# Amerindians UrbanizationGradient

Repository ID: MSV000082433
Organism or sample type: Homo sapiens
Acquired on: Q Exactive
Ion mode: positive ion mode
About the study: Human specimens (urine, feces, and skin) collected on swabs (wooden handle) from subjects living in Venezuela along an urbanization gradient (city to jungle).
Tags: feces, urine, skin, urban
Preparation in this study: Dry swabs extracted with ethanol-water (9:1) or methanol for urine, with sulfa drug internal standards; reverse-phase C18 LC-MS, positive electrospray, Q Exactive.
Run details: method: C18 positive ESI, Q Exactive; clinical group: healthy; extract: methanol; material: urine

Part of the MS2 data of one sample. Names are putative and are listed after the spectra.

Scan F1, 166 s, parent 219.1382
55.0547 153 C4H7+
61.0111 231
67.0545 78 C5H7+
69.0338 60 C4H5O+
79.0544 57 C6H7+
81.0700 97 C6H9+
83.0856 236 C6H11+
91.0542 76 C7H7+
97.1012 772 C7H13+
105.0699 49 C8H9+
107.0855 112 C8H11+
115.0577 76
117.0699 85 C9H9+
125.0961 999 C8H13O+
131.0855 107 C10H11+
143.1067 291 C8H15O2+
145.1011 66 C11H13+
159.1169 339 C12H15+
173.1325 134 C13H17+
201.1273 93 C14H17O+
203.1099 871
219.1379 185 C14H19O2+ precursor
Scan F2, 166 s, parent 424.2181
67.0546 59 C5H7+
69.0702 43 C5H9+
71.0859 45 C5H11+
79.0544 58 C6H7+
81.0701 91 C6H9+
93.0699 136 C7H9+
95.0855 55 C7H11+
99.0805 89 C6H11O+
107.0855 98 C8H11+
111.0441 56 C6H7O2+
113.0961 83 C7H13O+
121.1012 74 C9H13+
135.1168 104 C10H15+
141.0182 55 C6H5O4+
149.1326 999 C11H17+
150.1359 44
159.1169 58 C12H15+
167.1431 120 C11H19O+
177.1274 190 C12H17O+
195.1379 348 C12H19O2+
213.1485 306 C12H21O3+
231.1591 186 C12H23O4+
Scan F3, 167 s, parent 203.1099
55.0184 42 C3H3O+
55.0548 453 C4H7+
61.0111 372 C2H5S+
67.0546 93 C5H7+
69.0338 80 C4H5O+
69.0702 85 C5H9+
73.0287 47 C3H5O2+
79.0545 62 C6H7+
81.0701 108 C6H9+
83.0493 31
83.0857 407 C6H11+
97.1012 999 C7H13+
98.1045 24
107.0855 151 C8H11+
115.0576 71 C6H11S+
125.0961 615 C8H13O+
143.1067 93 C8H15O2+
203.1096 39 C10H19O2S+ precursor
Scan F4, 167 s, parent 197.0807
81.0701 66 C6H9+
91.0543 41 C7H7+
93.0700 49 C7H9+
95.0855 44 C7H11+
105.0699 39 C8H9+
107.0855 43 C8H11+
109.0649 56 C7H9O+
109.1012 70 C8H13+
111.0440 45 C6H7O2+
121.0284 61 C7H5O2+
123.0805 108 C8H11O+
133.1012 113
136.0520 72 C8H8O2+•
137.0598 99 C8H9O2+
151.0755 416 C9H11O2+
151.1118 107
154.0625 425 C8H10O3+•
164.0466 37
169.0860 315 C9H13O3+
179.1067 70
182.0574 238 C9H10O4+•
197.0808 999 C10H13O4+ precursor
Scan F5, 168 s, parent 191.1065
67.0546 128 C5H7+
73.0651 114 C4H9O+
79.0544 113 C6H7+
91.0543 193 C7H7+
93.0699 123 C7H9+
95.0492 110 C6H7O+
105.0699 137 C8H9+
107.0492 281 C7H7O+
107.0856 129 C8H11+
117.0699 181 C9H9+
121.1012 109 C9H13+
129.0699 113 C10H9+
131.0856 738 C10H11+
133.1012 124 C10H13+
145.1012 825 C11H13+
146.0601 254
147.0802 106 C10H11O+
149.0964 127 C10H13O+
155.0856 195 C12H11+
163.1119 298 C11H15O+
173.0962 476 C12H13O+
191.1066 999 C12H15O2+ precursor

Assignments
F1 (219.1382): The ion is C14H19O2+.
F2 (424.2181): Ion C18H34NO10+, likely [M+NH4]+ of C18H30O10; structure open.
F3 (203.1099): The ion is C10H19O2S+.
F4 (197.0807): The ion is C10H13O4+.
F5 (191.1065): The ion is C12H15O2+.
